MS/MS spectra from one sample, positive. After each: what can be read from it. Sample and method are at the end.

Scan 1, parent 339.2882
(79.0555 5);(81.0704 22) C6H9+;(83.0861 30) C6H11+;(85.1026 5);(93.0703 9) C7H9+;(95.0860 28) C7H11+;(97.0662 5);(97.1015 23) C7H13+;(107.0858 9) C8H11+;(109.1014 14) C8H13+;(111.0820 4);(111.1183 7);(121.1013 18);(123.1169 5) C9H15+;(135.1168 14) C10H15+;(149.1324 7) C11H17+ loss of C10H22O3;(265.2519 7) C18H33O+ loss of C3H6O2;(339.2890 100) C21H39O3+ (precursor)
Result: Ion formula C21H39O3+; adduct and structure open. Class: Glycerolipids. Possibly formed in the source. Estimated probability 1.00. Eluted at 6.2 min.

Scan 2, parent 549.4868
(79.0548 8) C6H7+;(81.0705 53) C6H9+;(83.0861 37) C6H11+;(85.1017 24) C6H13+;(93.0703 13) C7H9+;(95.0860 65) C7H11+;(97.1016 27) C7H13+;(107.0858 10) C8H11+;(109.1015 35) C8H13+;(111.1171 11) C8H15+;(121.1013 21);(123.1169 17) C9H15+;(135.1168 20) C10H15+;(137.1324 9) C10H17+;(149.1325 7) C11H17+;(211.2054 9) C14H27O+;(237.2209 7) C16H29O+;(549.4873 100) C35H65O4+ (precursor)
Result: Ion formula C35H65O4+; adduct and structure open. Class: Glycerolipids. Estimated probability 1.00. Eluted at 6.3 min.

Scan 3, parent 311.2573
(79.0549 8) C6H7+;(81.0705 35) C6H9+;(83.0861 38) C6H11+;(85.1017 11) C6H13+;(93.0713 14);(95.0859 37) C7H11+;(97.1026 28);(107.0858 9) C8H11+;(109.1015 16) C8H13+;(111.1184 8);(121.1013 26);(123.1170 10) C9H15+ loss of C10H20O3;(135.1168 20) C10H15+ loss of C9H20O3;(137.1341 7);(149.1325 9) C11H17+ loss of C8H18O3;(219.2138 7);(237.2211 6) C16H29O+ loss of C3H6O2;(311.2580 100) C19H35O3+ (precursor)
Result: Ion formula C19H35O3+; adduct and structure open. Class: Glycerolipids. Possibly formed in the source. Estimated probability 1.00. Eluted at 6.5 min.

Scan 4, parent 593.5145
(81.0705 76) C6H9+;(83.0861 55) C6H11+;(85.1025 20);(93.0713 27);(95.0860 91) C7H11+;(97.1016 47) C7H13+;(107.0861 22) C8H11+;(109.1016 56) C8H13+;(121.1013 43);(123.1169 28) C9H15+;(135.1168 33) C10H15+;(311.2585 48) C19H35O3+;(313.2732 100) C19H37O3+;(314.2766 33);(337.2734 46) C21H37O3+;(339.2891 48) C21H39O3+;(575.5016 52) C37H67O4+ loss of H2O;(576.5085 32)
Result: Ion formula C37H69O5+; adduct and structure open. Class: Glycerolipids. Estimated probability 1.00. Eluted at 6.6 min.

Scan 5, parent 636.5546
(81.0704 38) C6H9+;(83.0860 23) C6H11+;(93.0703 11) C7H9+;(95.0859 47) C7H11+;(97.1015 19) C7H13+;(107.0858 11) C8H11+;(109.1014 24) C8H13+;(121.1013 16);(123.1169 10) C9H15+;(135.1167 16) C10H15+;(200.2370 70) C13H30N+;(201.2404 45);(337.2732 86) C21H37O3+;(338.2764 22);(339.2888 100) C21H39O3+;(340.2919 23);(601.5179 38) C39H69O4+ loss of H2O + NH3;(602.5222 20)
Result: Ion formula C39H74NO5+; adduct and structure open. Class: Glycerolipids. Estimated probability 1.00. Eluted at 6.9 min.

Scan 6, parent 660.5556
(81.0704 22) C6H9+;(83.0861 13) C6H11+;(91.0547 13) C7H7+;(93.0703 12) C7H9+;(95.0860 23) C7H11+;(105.0702 12) C8H9+;(107.0859 11) C8H11+;(109.1015 11) C8H13+;(119.0871 14);(121.1013 17);(133.1012 12);(135.1168 11) C10H15+;(203.1793 19) C15H23+;(269.2261 17) C20H29+;(287.2366 15) C20H31O+;(339.2890 100) C21H39O3+;(340.2924 24);(361.2733 15) C23H37O3+
Result: Level 3: DG 18:1_20:4 | C41H70O5 | [M+NH4]+. Eluted at 6.2 min.

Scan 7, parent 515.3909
(81.0712 1);(83.0866 1) C6H11+;(85.1025 2);(89.0602 13);(95.0866 1) C7H11+;(97.1027 1);(107.0866 1) C8H11+;(121.1020 1);(133.0860 6);(177.1145 2);(195.1225 5) C8H19O5+;(419.3722 11) C24H51O5+ loss of C3H5NaO2;(420.3757 2);(515.3917 100) C27H56NaO7+ (precursor)
Result: Ion C27H56NaO7+, likely [M+Na]+ of C27H56O7; structure open. Class: Organooxygen compounds. This ion alone may not settle the call. Estimated probability 0.91. Eluted at 5.8 min.

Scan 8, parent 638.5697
(81.0704 28) C6H9+;(83.0860 27) C6H11+;(93.0703 11) C7H9+;(95.0859 35) C7H11+;(97.1015 21) C7H13+;(107.0858 9) C8H11+;(109.1014 20) C8H13+;(121.1012 22);(135.1167 18) C10H15+;(265.2521 14) C18H33O+;(283.2628 29) C18H35O2+;(297.2783 47) C19H37O2+;(311.2939 40) C20H39O2+;(312.2973 11);(339.2888 75) C21H39O3+;(340.2922 20);(603.5340 100) C39H71O4+ loss of H2O + NH3;(604.5374 54)
Result: Fragments are those of a diacylglycerol. Mass fits DG 18:1_18:1, C39H72O5, as [M+NH4]+. Eluted at 5.9 min.

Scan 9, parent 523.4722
(81.0704 37) C6H9+;(83.0860 22) C6H11+;(85.1017 36) C6H13+;(86.1060 3);(95.0860 61) C7H11+;(96.0894 5);(97.1016 15) C7H13+;(109.1015 33) C8H13+;(111.1171 8) C8H15+;(123.1170 16) C9H15+;(137.1324 9) C10H17+;(211.2055 14) C14H27O+;(224.2010 10);(239.2365 9) C16H31O+;(242.2151 5);(311.2942 5) C20H39O2+;(447.3471 6);(523.4715 100) C33H63O4+ (precursor)
Result: Tentative composition C33H63O4+. Estimated probability 0.66. Eluted at 6.2 min.

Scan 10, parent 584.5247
(81.0704 34) C6H9+;(83.0860 26) C6H11+;(85.1026 20);(95.0859 44) C7H11+;(97.1016 21) C7H13+;(109.1014 24) C8H13+;(121.1013 15);(135.1168 13) C10H15+;(285.2421 100) C17H33O3+;(286.2455 21);(311.2576 68) C19H35O3+;(312.2613 17);(313.2732 73) C19H37O3+;(314.2768 19);(339.2888 76) C21H39O3+;(340.2921 18);(549.4871 78) C35H65O4+ loss of H2O + NH3;(550.4905 39)
Result: Fragments are those of a diacylglycerol. Mass fits DG 32:1, C35H66O5, as [M+NH4]+. Eluted at 6.5 min.

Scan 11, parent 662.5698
(81.0704 61) C6H9+;(83.0860 27) C6H11+;(93.0713 32);(95.0859 69) C7H11+;(97.1016 24) C7H13+;(107.0858 31) C8H11+;(109.1013 33) C8H13+;(121.1012 37);(135.1185 26);(200.2402 54);(255.2318 27) C16H31O2+;(283.2627 96) C18H35O2+;(313.2731 29) C19H37O3+;(339.2888 100) C21H39O3+;(340.2926 26);(363.2887 41) C23H39O3+;(627.5334 56) C41H71O4+ loss of H2O + NH3;(628.5385 31)
Result: diacylglycerol; DG 38:4; C41H72O5; [M+NH4]+. Eluted at 6.9 min.

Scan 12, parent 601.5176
(79.0548 21) C6H7+;(81.0704 88) C6H9+;(83.0860 33) C6H11+;(91.0546 9) C7H7+;(93.0703 30) C7H9+;(95.0859 85) C7H11+;(97.1015 23) C7H13+;(107.0858 20) C8H11+;(109.1014 42) C8H13+;(111.1170 9) C8H15+;(121.1013 30);(123.1169 19) C9H15+;(133.1012 9);(135.1167 23) C10H15+;(149.1324 10) C11H17+;(263.2362 9) C18H31O+;(265.2521 10) C18H33O+;(601.5182 100) C39H69O4+ (precursor)
Result: Ion formula C39H69O4+; adduct and structure open. Class: Glycerolipids. Estimated probability 1.00. Eluted at 6.7 min.

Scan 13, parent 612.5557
(81.0704 20) C6H9+;(83.0860 18) C6H11+;(85.1017 11) C6H13+;(95.0859 28) C7H11+;(97.1015 13) C7H13+;(109.1014 16) C8H13+;(121.1013 8);(123.1169 7) C9H15+;(135.1168 7) C10H15+;(239.2365 6) C16H31O+;(265.2522 6) C18H33O+;(313.2732 37) C19H37O3+;(314.2766 9);(339.2888 28) C21H39O3+;(340.2921 7);(577.5184 100) C37H69O4+ loss of H2O + NH3;(578.5217 52);(579.5244 6)
Result: Level 3: DG 16:0_18:1 | C37H70O5 | [M+NH4]+. Chain lengths come from the fragments; sn-positions and double-bond positions are open. Eluted at 7.7 min.

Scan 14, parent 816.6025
(89.0602 23) C4H9O2+;(133.0859 15);(177.1119 5) C8H17O4+;(283.2627 7) C18H35O2+;(297.2784 100) C19H37O2+;(298.2816 22);(311.2938 6) C20H39O2+
Result: Ion C41H86NO14+, likely [M+NH4]+ of C41H82O14; structure open. Estimated probability 0.90. Eluted at 5.8 min.
Candidates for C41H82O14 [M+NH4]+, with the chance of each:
  CCCCCCCCCCCCCCCCC(=O)OCCOCCOCCOCCOCCOCCOCCOCCOCCOCCOCCOCCO (in silico), p=0.19
  none of these, p=0.81

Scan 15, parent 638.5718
(81.0704 14) C6H9+;(83.0861 14) C6H11+;(93.0703 6) C7H9+;(95.0860 17) C7H11+;(97.1016 11) C7H13+;(107.0858 4) C8H11+;(109.1014 9) C8H13+;(111.1170 4) C8H15+;(121.1013 11);(135.1168 10) C10H15+;(149.1324 5) C11H17+;(265.2522 6) C18H33O+;(339.2891 100) C21H39O3+;(340.2923 28);(603.5338 23) C39H71O4+ loss of H2O + NH3;(604.5377 11)
Result: Fragments are those of a diacylglycerol. Mass fits DG 18:1_18:1, C39H72O5, as [M+NH4]+. Eluted at 6.3 min.

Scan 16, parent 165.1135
(83.0609 24) C4H7N2+ loss of C4H6N2;(84.9602 15);(107.0606 81) C6H7N2+ loss of C2H6N2;(108.0639 7);(115.9642 19);(116.9722 7);(124.0870 100) C6H10N3+ loss of C2H3N;(125.0710 7);(125.0822 5) C5H9N4+ loss of C3H4;(125.0906 5);(133.9746 7);(142.9668 6);(148.0867 99) C8H10N3+ loss of NH3;(149.0909 10);(165.1133 64) C8H13N4+ (precursor)
Result: Ion formula C8H13N4+; adduct and structure open. Estimated probability 1.00. Eluted at 7.7 min.

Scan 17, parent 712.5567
(89.0602 18);(103.0756 9) C5H11O2+;(133.0859 11);(283.2626 16) C18H35O2+;(311.2939 62) C20H39O2+;(312.2974 15);(325.3096 100) C21H41O2+;(326.3130 26)
Result: Ion C37H78NO11+, likely [M+NH4]+ of C37H74O11; structure open. Estimated probability 0.98. Eluted at 6.1 min.
Candidates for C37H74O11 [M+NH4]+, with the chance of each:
  CCCCCCCCCCCCCCCCCC(=O)OCCOCCOCCOCCOCCOCCOCCOCCOCCOC, p=0.24
  CCCCCCCCCCCCCCCCCCC(=O)OCCOCCOCCOCCOCCOCCOCCOCCOCCO, p=0.05
  none of these, p=0.71

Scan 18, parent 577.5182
(79.0548 6) C6H7+;(81.0704 43) C6H9+;(83.0860 37) C6H11+;(85.1017 24) C6H13+;(93.0703 9) C7H9+;(95.0859 60) C7H11+;(97.1015 26) C7H13+;(107.0858 7) C8H11+;(109.1014 31) C8H13+;(111.1170 9) C8H15+;(121.1013 16);(123.1169 14) C9H15+;(135.1167 14) C10H15+;(149.1324 7) C11H17+;(239.2367 12) C16H31O+;(265.2522 12) C18H33O+;(266.2834 19);(577.5183 100) C37H69O4+ (precursor)
Result: Ion formula C37H69O4+; adduct and structure open. Class: Glycerolipids. Estimated probability 1.00. Possibly an in-source product of scan 13. Eluted at 7.6 min.

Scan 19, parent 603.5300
(79.0548 15) C6H7+;(81.0704 46) C6H9+;(83.0860 35) C6H11+;(89.0602 11);(93.0703 18) C7H9+;(95.0859 54) C7H11+;(97.1016 29) C7H13+;(107.0858 12) C8H11+;(109.1015 28) C8H13+;(111.1171 12) C8H15+;(121.1013 29);(123.1169 9) C9H15+;(133.0860 6);(135.1168 23) C10H15+;(149.1324 9) C11H17+;(247.2414 7) C18H31+;(265.2520 21) C18H33O+;(603.5342 100) C39H71O4+ (precursor)
Result: Ion C39H71O4+, likely [M+H-H2O]+ of C39H72O5; structure open. Class: Glycerolipids. Estimated probability 0.95. Eluted at 7.8 min.

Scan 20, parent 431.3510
(81.0705 6) C6H9+;(85.1017 8) C6H13+;(89.0602 6);(95.0860 7) C7H11+;(98.9845 6);(151.0753 24) C9H11O2+;(165.0546 9) C9H9O3+;(165.0909 17) C10H13O2+;(167.0702 100) C9H11O3+;(168.0735 11);(177.0910 7) C11H13O2+;(179.0703 7) C10H11O3+;(189.0908 7) C12H13O2+;(193.0858 13) C11H13O3+;(203.1067 8) C13H15O2+;(207.1014 16) C12H15O3+;(221.1173 8) C13H17O3+;(431.3504 37) C28H47O3+ (precursor)
Result: Ion formula C28H47O3+; adduct and structure open. Estimated probability 0.99. Eluted at 6.6 min.

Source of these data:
Species: Homo sapiens
Acquired on: Q Exactive
Preparation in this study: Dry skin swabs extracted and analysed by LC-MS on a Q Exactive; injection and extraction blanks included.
Time: 14 days since placement
Clinical group: post rupture
Material: skin swab, left hip (dry swab)
Title: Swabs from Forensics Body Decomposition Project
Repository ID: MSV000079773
